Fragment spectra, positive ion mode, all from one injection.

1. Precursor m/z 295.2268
strong (>30%): 277.2166 [C18H29O2+ (H2O lost)] 161.1325 [C12H17+ (C6H14O3 lost)] 151.1119 [C10H15O+ (C8H16O2 lost)] 121.1013 99.0806 [C6H11O+ (C12H20O2 lost)] 95.0856 [C7H11+] 83.0856 [C6H11+] 81.0700 [C6H9+] 71.0857 [C5H11+] 67.0544 [C5H7+]
ID: Ion C18H31O3+, likely [M+H]+ of C18H30O3; structure open. Observed at 315 s.

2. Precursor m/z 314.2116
strong (>30%): 314.2119 [precursor] 297.1846 [C20H25O2+ (NH3 lost)] 271.2058 [C19H27O+ (HNCO lost)] 269.1902 [C19H25O+ (CH3NO lost)] 253.1952 [C19H25+ (CH3NO2 lost)] 251.1797 [C19H23+ (CH5NO2 lost)] 213.1638 [C16H21+ (C4H7NO2 lost)] 135.0441 [C8H7O2+ (C12H21N lost)] 95.0856 [C7H11+] 81.0700 [C6H9+]
ID: Composition C20H28NO2+; not identified further. Observed at 316 s.

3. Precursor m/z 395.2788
strong (>30%): 161.1325 [C12H17+] 159.1168 [C12H15+] 145.1013 [C11H13+] 133.1013 [C10H13+] 119.0856 [C9H11+] 109.1013 [C8H13+] 107.0856 [C8H11+] 105.0700 [C8H9+] 95.0856 [C7H11+] 81.0700 [C6H9+]
ID: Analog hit: 5-[5-(acetyloxymethyl)-1,2,4a-trimethyl-7-oxo-3,4,8,8a-tetrahydro-2H-naphthalen-1-yl]-3-methylpentanoic acid | CC(=O)OCC1=CC(=O)CC2C1(C)CCC(C)C2(C)CCC(C)CC(=O)O | [M+H]+ | delta +16.0313 | +CH4. Likely C23H38O5, observed as [M+H]+. The formula is firmer than the structure. Observed at 310 s.

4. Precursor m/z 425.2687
strong (>30%): 425.2679 [precursor] 407.2575 [C27H35O3+ (H2O lost)] 283.1694 [C19H23O2+ (C8H14O2 lost)] 265.1588 [C19H21O+ (C8H16O3 lost)] 247.1483 [C19H19+ (C8H18O4 lost)] 113.0597 [C6H9O2+] 85.0648 [C5H9O+]
medium (5-30%): 389.2470 [C27H33O2+ (2 H2O lost)] 295.2055 [C21H27O+ (C6H10O3 lost)] 171.1169 [C13H15+]
ID: Best ion formula, uncertain: C27H37O4+. Observed at 313 s.

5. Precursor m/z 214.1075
strong (>30%): 172.0968 [C8H14NO3+ (C2H2O lost)]
medium (5-30%): 214.1075 [precursor] 86.0964 [C5H12N+ (C5H4O4 lost)] 85.0648 [C5H9O+ (C5H7NO3 lost)] 57.0702 [C4H9+ (C6H7NO4 lost)]
weak (<5%): 196.0969 [C10H14NO3+ (H2O lost)] 173.1003 154.0863
ID: Composition C10H16NO4+; not identified further. Observed at 309 s.

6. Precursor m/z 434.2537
strong (>30%): 416.2435 [C24H34NO5+ (H2O lost)] 271.2057 [C19H27O+ (C5H9NO5 lost)] 251.1795 [C19H23+ (C5H13NO6 lost)] 135.0441 [C8H7O2+] 120.0656 [C4H10NO3+]
medium (5-30%): 253.1951 [C19H25+ (C5H11NO6 lost)] 213.1638 [C16H21+] 197.1325 [C15H17+] 102.0550 [C4H8NO2+] 74.0601 [C3H8NO+]
ID: Ion C24H36NO6+, likely [M+H]+ of C24H35NO6; structure open. Observed at 315 s.

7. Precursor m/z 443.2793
strong (>30%): 443.2789 [precursor] 425.2682 [C27H37O4+ (H2O lost)] 407.2579 [C27H35O3+ (2 H2O lost)]
medium (5-30%): 426.2721 408.2610 389.2475 [C27H33O2+ (3 H2O lost)] 311.2007 [C21H27O2+ (C6H12O3 lost)] 283.1699 [C19H23O2+ (C8H16O3 lost)] 227.1432 [C16H19O+] 121.0649 [C8H9O+]
ID: Composition C27H39O5+; not identified further. Observed at 314 s.

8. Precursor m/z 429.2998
strong (>30%): 429.2996 [precursor] 411.2892 [C27H39O3+ (H2O lost)] 269.1901 [C19H25O+ (C8H16O3 lost)]
medium (5-30%): 412.2910 315.2318 [C21H31O2+ (C6H10O2 lost)] 251.1795 [C19H23+ (C8H18O4 lost)] 231.1744 [C16H23O+ (C11H18O3 lost)] 213.1639 [C16H21+] 179.1067 [C11H15O2+] 121.0648 [C8H9O+]
ID: Composition C27H41O4+; not identified further. Observed at 314 s.

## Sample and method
Organism: Alternaria
MS platform: Q Exactive
Preparation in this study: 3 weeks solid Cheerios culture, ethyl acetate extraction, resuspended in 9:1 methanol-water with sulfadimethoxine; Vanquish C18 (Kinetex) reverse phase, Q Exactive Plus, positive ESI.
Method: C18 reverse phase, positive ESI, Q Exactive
Extract: ethyl acetate
Time: 3 weeks
Material: fungal culture extract
Project: Chemical and Genetic Fungal Diversity
Keywords: LCMS, ALTERNARIA
MassIVE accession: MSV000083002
